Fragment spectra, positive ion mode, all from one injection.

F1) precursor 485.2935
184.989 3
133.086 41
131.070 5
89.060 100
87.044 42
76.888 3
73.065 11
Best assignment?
Composition C22H45O11+; not identified further. Confidence 0.97. Retention time: 3.3 min.
Peak formulas, by exact mass: 73.065 C4H9O+ | 87.044 C4H7O2+ | 89.060 C4H9O2+ | 131.070 C6H11O3+ | 133.086 C6H13O3+

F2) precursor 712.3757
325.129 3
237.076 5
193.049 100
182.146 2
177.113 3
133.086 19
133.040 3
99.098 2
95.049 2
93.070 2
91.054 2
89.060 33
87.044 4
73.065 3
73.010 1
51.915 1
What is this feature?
Likely formula C32H54O16 ([M+NH4]+, ion C32H58NO16+). Confidence 0.93. Retention time: 4.1 min.
Peak formulas, by exact mass: 89.060 C4H9O2+ | 133.086 C6H13O3+ | 193.049 C10H9O4+ | 237.076 C12H13O5+
Chance of each structure for C32H54O16 [M+NH4]+: O=C(OCCOCCOCCOCCOCCOCCO)c1ccccc1C(=O)OCCOCCOCCOCCOCCOCCO (in silico): 0.09 | O=C(OCCOCCOCCOCCOCCOCCO)c1ccc(C(=O)OCCOCCOCCOCCOCCOCCO)cc1 (in silico): 0.03 | none of these: 0.88

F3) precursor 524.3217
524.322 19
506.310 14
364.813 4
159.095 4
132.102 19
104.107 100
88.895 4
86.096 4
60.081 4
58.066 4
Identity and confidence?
Best ion formula, uncertain: C28H46NO8+. Confidence 0.84. Retention time: 4.6 min.
Peak formulas, by exact mass: 60.081 C3H10N+ | 86.096 C5H12N+ | 104.107 C5H14NO+ | 132.102 C6H14NO2+ | 506.310 C28H44NO7+ | 524.322 C28H46NO8+ (precursor)

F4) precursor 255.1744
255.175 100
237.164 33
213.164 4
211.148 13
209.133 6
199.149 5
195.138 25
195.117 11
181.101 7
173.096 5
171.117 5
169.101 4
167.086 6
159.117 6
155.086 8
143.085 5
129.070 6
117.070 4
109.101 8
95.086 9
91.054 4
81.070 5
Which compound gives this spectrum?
Composition C18H23O+; not identified further. Confidence 0.99. Retention time: 4.8 min.
Peak formulas, by exact mass: 81.070 C6H9+ | 91.054 C7H7+ | 95.086 C7H11+ | 109.101 C8H13+ | 117.070 C9H9+ | 129.070 C10H9+ | 143.085 C11H11+ | 155.086 C12H11+ | 159.117 C12H15+ | 167.086 C13H11+ | 169.101 C13H13+ | 171.117 C13H15+ | 173.096 C12H13O+ | 181.101 C14H13+ | 195.117 C15H15+ | 209.133 C16H17+ | 211.148 C16H19+ | 213.164 C16H21+ | 237.164 C18H21+ | 255.175 C18H23O+ (precursor)

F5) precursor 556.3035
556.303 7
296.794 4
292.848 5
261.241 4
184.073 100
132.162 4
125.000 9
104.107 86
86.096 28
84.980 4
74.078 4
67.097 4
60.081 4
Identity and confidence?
Composition C28H47NO8P+; not identified further. Confidence 0.99. Retention time: 4.9 min.
Peak formulas, by exact mass: 60.081 C3H10N+ | 86.096 C5H12N+ | 104.107 C5H14NO+ | 125.000 C2H6O4P+ | 184.073 C5H15NO4P+ | 556.303 C28H47NO8P+ (precursor)

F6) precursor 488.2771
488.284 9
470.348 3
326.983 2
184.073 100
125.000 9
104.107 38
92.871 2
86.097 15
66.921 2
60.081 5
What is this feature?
LPC 16:4, C24H42NO7P, [M+H]+; lysophosphatidylcholine by its class-specific fragments. The chain is known only by its carbons and double bonds. Retention time: 5.0 min.
Peak formulas, by exact mass: 60.081 C3H10N+ | 86.097 C5H12N+ | 104.107 C5H14NO+ | 125.000 C2H6O4P+ | 184.073 C5H15NO4P+

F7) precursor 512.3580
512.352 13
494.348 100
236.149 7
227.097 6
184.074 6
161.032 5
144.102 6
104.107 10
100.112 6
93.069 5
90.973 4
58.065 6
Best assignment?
Likely formula C28H49NO7 ([M+H]+, ion C28H50NO7+). Confidence 0.92. Retention time: 5.1 min.
Peak formulas, by exact mass: 58.065 C3H8N+ | 93.069 C7H9+ | 100.112 C6H14N+ | 104.107 C5H14NO+ | 144.102 C7H14NO2+ | 236.149 C10H22NO5+ | 494.348 C28H48NO6+ | 512.352 C28H50NO7+ (precursor)

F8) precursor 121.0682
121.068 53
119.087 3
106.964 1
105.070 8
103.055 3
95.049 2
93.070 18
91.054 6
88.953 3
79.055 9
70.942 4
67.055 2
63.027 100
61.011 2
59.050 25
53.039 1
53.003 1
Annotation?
Likely formula C5H13OS ([M]+, ion C5H13OS+). Confidence 0.94. Retention time: 5.1 min.
Peak formulas, by exact mass: 59.050 C3H7O+ | 63.027 C2H7S+ | 121.068 C5H13OS+ (precursor)
Chance of each structure for C5H13OS [M]+: 2-hydroxypropyl(dimethyl)sulfanium, CC(O)C[S+](C)C: 0.15 | CCC(O)[S+](C)C (in silico): 0.06 | CC(CO)[S+](C)C (in silico): 0.06 | 3-hydroxypropyl(dimethyl)sulfanium, C[S+](C)CCCO: 0.03 | none of these: 0.70

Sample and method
Source given for the study: environmental samples
Acquired on: Q Exactive
Method: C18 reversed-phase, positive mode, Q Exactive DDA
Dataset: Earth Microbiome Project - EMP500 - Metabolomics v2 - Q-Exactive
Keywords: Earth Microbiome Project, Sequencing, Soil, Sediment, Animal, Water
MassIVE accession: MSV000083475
